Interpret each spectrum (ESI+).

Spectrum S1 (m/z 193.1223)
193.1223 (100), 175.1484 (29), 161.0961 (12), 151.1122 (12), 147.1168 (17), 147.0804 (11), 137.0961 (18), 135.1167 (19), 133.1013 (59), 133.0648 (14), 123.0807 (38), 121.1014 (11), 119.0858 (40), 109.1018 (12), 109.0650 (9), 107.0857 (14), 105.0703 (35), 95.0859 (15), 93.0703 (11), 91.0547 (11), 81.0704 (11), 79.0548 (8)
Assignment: Ion formula C12H17O2+; adduct and structure open. Retention 599 s.
Peak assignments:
193.1223 precursor
161.0961 C11H13O+ (CH4O lost)
151.1122 C10H15O+ (C2H2O lost)
147.1168 C11H15+ (CH2O2 lost)
147.0804 C10H11O+ (C2H6O lost)
137.0961 C9H13O+ (C3H4O lost)
135.1167 C10H15+ (C2H2O2 lost)
133.1013 C10H13+ (C2H4O2 lost)
133.0648 C9H9O+ (C3H8O lost)
123.0807 C8H11O+ (C4H6O lost)
121.1014 C9H13+ (C3H4O2 lost)
119.0858 C9H11+ (C3H6O2 lost)
109.1018 C8H13+ (C4H4O2 lost)
109.0650 C7H9O+ (C5H8O lost)
107.0857 C8H11+ (C4H6O2 lost)
105.0703 C8H9+ (C4H8O2 lost)
95.0859 C7H11+ (C5H6O2 lost)
93.0703 C7H9+ (C5H8O2 lost)
91.0547 C7H7+ (C5H10O2 lost)
81.0704 C6H9+ (C6H8O2 lost)
79.0548 C6H7+ (C6H10O2 lost)

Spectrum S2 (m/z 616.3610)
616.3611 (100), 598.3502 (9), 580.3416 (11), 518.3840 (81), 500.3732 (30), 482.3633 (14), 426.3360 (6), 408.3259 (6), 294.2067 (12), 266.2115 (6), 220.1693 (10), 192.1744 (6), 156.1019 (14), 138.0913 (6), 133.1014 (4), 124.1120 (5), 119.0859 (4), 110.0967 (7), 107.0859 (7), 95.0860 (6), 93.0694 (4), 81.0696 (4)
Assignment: Ion formula probably C31H55NO9P+. This ion alone may not settle the call. Retention 602 s.
Peak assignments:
616.3611 precursor
598.3502 C31H53NO8P+ (H2O lost)
580.3416 C31H51NO7P+ (2 H2O lost)
518.3840 C31H52NO5+ (H3PO4 lost)
426.3360 C21H49NO5P+ (C10H6O4 lost)
294.2067 C17H28NO3+
266.2115 C16H28NO2+
192.1744 C13H22N+
156.1019 C8H14NO2+
138.0913 C8H12NO+
133.1014 C10H13+
124.1120 C8H14N+
119.0859 C9H11+
110.0967 C7H12N+
107.0859 C8H11+
95.0860 C7H11+
93.0694 C7H9+
81.0696 C6H9+

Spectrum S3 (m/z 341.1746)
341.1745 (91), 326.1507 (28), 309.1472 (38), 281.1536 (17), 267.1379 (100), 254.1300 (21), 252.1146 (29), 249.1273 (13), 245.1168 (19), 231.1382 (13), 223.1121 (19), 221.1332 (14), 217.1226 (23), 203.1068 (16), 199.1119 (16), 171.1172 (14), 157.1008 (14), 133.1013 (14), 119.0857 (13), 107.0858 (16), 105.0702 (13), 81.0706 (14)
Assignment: Ion formula C21H25O4+; adduct and structure open. Retention 595 s.
Peak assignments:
341.1745 precursor
281.1536 C19H21O2+ (C2H4O2 lost)
267.1379 C18H19O2+ (C3H6O2 lost)
254.1300 C17H18O2+•
252.1146 C17H16O2+•
249.1273 C18H17O+ (C3H8O3 lost)
231.1382 C15H19O2+ (C6H6O2 lost)
223.1121 C16H15O+ (C5H10O3 lost)
221.1332 C17H17+ (C4H8O4 lost)
217.1226 C14H17O2+ (C7H8O2 lost)
203.1068 C13H15O2+ (C8H10O2 lost)
199.1119 C14H15O+ (C7H10O3 lost)
171.1172 C13H15+ (C8H10O4 lost)
133.1013 C10H13+
119.0857 C9H11+
107.0858 C8H11+
105.0702 C8H9+
81.0706 C6H9+

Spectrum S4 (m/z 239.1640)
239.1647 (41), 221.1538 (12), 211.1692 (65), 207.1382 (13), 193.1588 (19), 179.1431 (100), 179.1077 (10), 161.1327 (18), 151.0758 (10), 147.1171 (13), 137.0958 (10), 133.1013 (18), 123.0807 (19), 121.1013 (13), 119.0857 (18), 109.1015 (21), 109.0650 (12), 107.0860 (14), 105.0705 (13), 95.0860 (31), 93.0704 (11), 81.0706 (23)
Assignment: Ion formula C14H23O3+; adduct and structure open. Retention 604 s.
Peak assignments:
239.1647 precursor
221.1538 C14H21O2+ (H2O lost)
211.1692 C13H23O2+ (CO lost)
207.1382 C13H19O2+ (CH4O lost)
193.1588 C13H21O+ (CH2O2 lost)
179.1431 C12H19O+ (C2H4O2 lost)
179.1077 C11H15O2+ (C3H8O lost)
161.1327 C12H17+ (C2H6O3 lost)
151.0758 C9H11O2+ (C5H12O lost)
147.1171 C11H15+ (C3H8O3 lost)
137.0958 C9H13O+ (C5H10O2 lost)
133.1013 C10H13+ (C4H10O3 lost)
123.0807 C8H11O+ (C6H12O2 lost)
121.1013 C9H13+ (C5H10O3 lost)
119.0857 C9H11+ (C5H12O3 lost)
109.1015 C8H13+ (C6H10O3 lost)
109.0650 C7H9O+ (C7H14O2 lost)
107.0860 C8H11+ (C6H12O3 lost)
105.0705 C8H9+ (C6H14O3 lost)
95.0860 C7H11+ (C7H12O3 lost)
93.0704 C7H9+ (C7H14O3 lost)
81.0706 C6H9+ (C8H14O3 lost)

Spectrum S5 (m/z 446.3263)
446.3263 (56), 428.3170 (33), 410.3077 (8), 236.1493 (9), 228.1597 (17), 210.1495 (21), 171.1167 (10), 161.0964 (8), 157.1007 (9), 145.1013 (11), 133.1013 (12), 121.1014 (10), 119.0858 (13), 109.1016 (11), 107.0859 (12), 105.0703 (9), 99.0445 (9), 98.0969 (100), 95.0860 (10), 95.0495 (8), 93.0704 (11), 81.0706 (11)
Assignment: Ion formula C27H44NO4+; adduct and structure open. Retention 604 s.
Peak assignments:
446.3263 precursor
428.3170 C27H42NO3+ (H2O lost)
410.3077 C27H40NO2+ (2 H2O lost)
228.1597 C12H22NO3+
210.1495 C12H20NO2+
171.1167 C13H15+
161.0964 C11H13O+
133.1013 C10H13+
121.1014 C9H13+
119.0858 C9H11+
109.1016 C8H13+
107.0859 C8H11+
105.0703 C8H9+
99.0445 C5H7O2+
98.0969 C6H12N+
95.0860 C7H11+
95.0495 C6H7O+
93.0704 C7H9+
81.0706 C6H9+

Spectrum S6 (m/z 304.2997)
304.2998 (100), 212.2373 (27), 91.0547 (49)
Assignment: Ion formula C21H38N+; adduct and structure open. Class: Benzene and substituted derivatives. Retention 602 s.
Peak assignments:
304.2998 precursor
212.2373 C14H30N+ (C7H8 lost)
91.0547 C7H7+

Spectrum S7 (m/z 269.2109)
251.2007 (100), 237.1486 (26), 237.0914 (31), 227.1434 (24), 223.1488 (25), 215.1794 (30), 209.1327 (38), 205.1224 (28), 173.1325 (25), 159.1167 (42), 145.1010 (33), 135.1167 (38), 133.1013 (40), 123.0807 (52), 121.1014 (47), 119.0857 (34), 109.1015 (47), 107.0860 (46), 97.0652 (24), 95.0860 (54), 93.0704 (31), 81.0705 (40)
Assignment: Ion formula probably C16H29O3+. Retention 603 s.
Peak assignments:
251.2007 C16H27O2+ (H2O lost)
215.1794 C16H23+ (3 H2O lost)
173.1325 C13H17+ (C3H12O3 lost)
135.1167 C10H15+ (C6H14O3 lost)
133.1013 C10H13+ (C6H16O3 lost)
123.0807 C8H11O+ (C8H18O2 lost)
121.1014 C9H13+ (C7H16O3 lost)
119.0857 C9H11+ (C7H18O3 lost)
109.1015 C8H13+ (C8H16O3 lost)
107.0860 C8H11+ (C8H18O3 lost)
97.0652 C6H9O+ (C10H20O2 lost)
95.0860 C7H11+ (C9H18O3 lost)
93.0704 C7H9+ (C9H20O3 lost)
81.0705 C6H9+ (C10H20O3 lost)

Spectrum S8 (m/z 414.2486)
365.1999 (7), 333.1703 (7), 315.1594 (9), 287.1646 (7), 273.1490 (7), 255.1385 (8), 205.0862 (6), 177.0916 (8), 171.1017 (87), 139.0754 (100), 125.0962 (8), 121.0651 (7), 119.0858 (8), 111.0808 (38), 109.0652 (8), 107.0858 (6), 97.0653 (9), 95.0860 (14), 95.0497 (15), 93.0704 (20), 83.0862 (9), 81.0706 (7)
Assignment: Ion C21H36NO7+, likely [M+NH4]+ of C21H32O7; structure open. Retention 593 s.
Peak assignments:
333.1703 C19H25O5+ (C2H11NO2 lost)
315.1594 C19H23O4+ (C2H13NO3 lost)
287.1646 C18H23O3+ (C3H13NO4 lost)
205.0862 C12H13O3+
177.0916 C11H13O2+
171.1017 C9H15O3+
139.0754 C8H11O2+
125.0962 C8H13O+
121.0651 C8H9O+
119.0858 C9H11+
111.0808 C7H11O+
109.0652 C7H9O+
107.0858 C8H11+
97.0653 C6H9O+
95.0860 C7H11+
95.0497 C6H7O+
93.0704 C7H9+
83.0862 C6H11+
81.0706 C6H9+

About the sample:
Source given for the study: environmental samples
Acquired on: Q Exactive
Preparation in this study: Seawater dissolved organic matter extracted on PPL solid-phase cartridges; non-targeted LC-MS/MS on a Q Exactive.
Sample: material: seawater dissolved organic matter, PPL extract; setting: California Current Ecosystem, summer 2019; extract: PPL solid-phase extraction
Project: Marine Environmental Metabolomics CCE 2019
